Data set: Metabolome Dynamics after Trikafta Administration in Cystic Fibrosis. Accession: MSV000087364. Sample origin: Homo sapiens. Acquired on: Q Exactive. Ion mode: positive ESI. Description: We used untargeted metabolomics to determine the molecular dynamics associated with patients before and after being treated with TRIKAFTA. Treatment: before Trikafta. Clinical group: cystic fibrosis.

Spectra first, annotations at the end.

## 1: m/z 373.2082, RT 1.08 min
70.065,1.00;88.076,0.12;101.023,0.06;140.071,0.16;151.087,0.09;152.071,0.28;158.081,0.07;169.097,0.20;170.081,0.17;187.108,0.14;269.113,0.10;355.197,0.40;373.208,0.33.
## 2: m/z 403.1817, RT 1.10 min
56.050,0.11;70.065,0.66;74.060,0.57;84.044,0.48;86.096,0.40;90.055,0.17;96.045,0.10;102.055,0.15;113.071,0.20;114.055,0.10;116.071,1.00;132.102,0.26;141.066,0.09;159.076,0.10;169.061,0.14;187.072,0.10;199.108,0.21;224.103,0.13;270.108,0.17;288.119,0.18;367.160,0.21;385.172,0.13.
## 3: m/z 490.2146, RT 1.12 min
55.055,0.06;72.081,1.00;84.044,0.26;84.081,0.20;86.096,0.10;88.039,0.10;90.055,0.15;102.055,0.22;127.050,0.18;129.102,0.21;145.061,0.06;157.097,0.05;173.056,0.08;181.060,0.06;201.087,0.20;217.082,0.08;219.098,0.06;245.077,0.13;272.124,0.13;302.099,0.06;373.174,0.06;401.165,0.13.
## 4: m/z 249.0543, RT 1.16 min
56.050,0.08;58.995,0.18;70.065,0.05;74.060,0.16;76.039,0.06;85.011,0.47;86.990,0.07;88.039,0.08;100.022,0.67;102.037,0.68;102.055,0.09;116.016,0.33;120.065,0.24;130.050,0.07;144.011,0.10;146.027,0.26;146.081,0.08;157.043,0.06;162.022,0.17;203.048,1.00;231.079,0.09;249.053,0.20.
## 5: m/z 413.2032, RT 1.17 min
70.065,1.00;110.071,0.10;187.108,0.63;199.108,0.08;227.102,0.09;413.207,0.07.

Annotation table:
1 (373.2082): Ion formula C16H29N4O6+; adduct and structure open. (p = 0.98).
Peak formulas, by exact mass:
373.208 C16H29N4O6+ precursor
355.197 C16H27N4O5+ loss of H2O
269.113 C12H17N2O5+
187.108 C8H15N2O3+
170.081 C8H12NO3+
169.097 C8H13N2O2+
158.081 C7H12NO3+
152.071 C8H10NO2+
151.087 C8H11N2O+
140.071 C7H10NO2+
101.023 C4H5O3+
88.076 C4H10NO+
70.065 C4H8N+
2 (403.1817): C16H27N4O8+; most likely C16H26N4O8 as [M+H]+. No structure assigned.
Candidates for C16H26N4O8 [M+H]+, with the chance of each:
CC(O)C(NC(=O)CNC(=O)C(N)CCC(=O)O)C(=O)N1CCCC1C(=O)O (in silico) 18%
none of these 82%
Peak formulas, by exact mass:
385.172 C16H25N4O7+ loss of H2O
367.160 C16H23N4O6+ loss of 2 H2O
288.119 C11H18N3O6+
270.108 C11H16N3O5+
224.103 C10H14N3O3+
199.108 C9H15N2O3+
187.072 C7H11N2O4+
169.061 C7H9N2O3+
159.076 C6H11N2O3+
141.066 C6H9N2O2+
132.102 C6H14NO2+
116.071 C5H10NO2+
114.055 C5H8NO2+
113.071 C5H9N2O+
102.055 C4H8NO2+
96.045 C5H6NO+
90.055 C3H8NO2+
86.096 C5H12N+
84.044 C4H6NO+
74.060 C3H8NO+
70.065 C4H8N+
56.050 C3H6N+
3 (490.2146): C19H32N5O10+; most likely C19H31N5O10 as [M+H]+. No structure assigned.
Candidates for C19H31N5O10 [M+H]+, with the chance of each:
CC(NC(=O)C(CCC(=O)O)NC(=O)C(CC(=O)O)NC(=O)CNC(=O)C(N)C(C)C)C(=O)O (in silico) 21%
none of these 79%
Peak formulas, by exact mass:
401.165 C16H25N4O8+ loss of C3H7NO2
302.099 C11H16N3O7+
272.124 C11H18N3O5+
245.077 C9H13N2O6+
219.098 C8H15N2O5+
217.082 C8H13N2O5+
201.087 C8H13N2O4+
181.060 C8H9N2O3+
173.056 C6H9N2O4+
157.097 C7H13N2O2+
145.061 C5H9N2O3+
129.102 C6H13N2O+
127.050 C5H7N2O2+
102.055 C4H8NO2+
90.055 C3H8NO2+
88.039 C3H6NO2+
86.096 C5H12N+
84.081 C5H10N+
84.044 C4H6NO+
72.081 C4H10N+
55.055 C4H7+
4 (249.0543): C8H13N2O5S+; most likely C8H12N2O5S as [M+H]+. No structure assigned. (p = 0.97).
Candidates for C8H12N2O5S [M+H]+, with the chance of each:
CC1(C(=O)O)NC(C(=O)NCC(=O)O)CS1 (in silico) 15%
O=C(O)CNC(=O)C1CSCC(C(=O)O)N1 (in silico) 5%
none of these 80%
Peak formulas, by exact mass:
249.053 C8H13N2O5S+ precursor
203.048 C7H11N2O3S+ loss of CH2O2
162.022 C5H8NO3S+ loss of C3H5NO2
157.043 C6H9N2OS+ loss of C2H4O4
146.081 C6H12NO3+
146.027 C5H8NO2S+
144.011 C5H6NO2S+
130.050 C5H8NO3+
120.065 C4H10NO3+
116.016 C4H6NOS+
102.055 C4H8NO2+
102.037 C4H8NS+
100.022 C4H6NS+
88.039 C3H6NO2+
86.990 C3H3OS+
85.011 C4H5S+
76.039 C2H6NO2+
74.060 C3H8NO+
70.065 C4H8N+
58.995 C2H3S+
56.050 C3H6N+
5 (413.2032): C18H29N4O7+; most likely C18H28N4O7 as [M+H]+. No structure assigned. Class: Polypeptides.
Candidates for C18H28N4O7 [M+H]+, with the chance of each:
CC(NC(=O)C1CCCN1C(=O)C(CCC(=O)O)NC(=O)C1CCCN1)C(=O)O (in silico) 20%
none of these 80%
Peak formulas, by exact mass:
413.207 C18H29N4O7+ precursor
227.102 C10H15N2O4+
199.108 C9H15N2O3+
187.108 C8H15N2O3+
110.071 C5H8N3+
70.065 C4H8N+
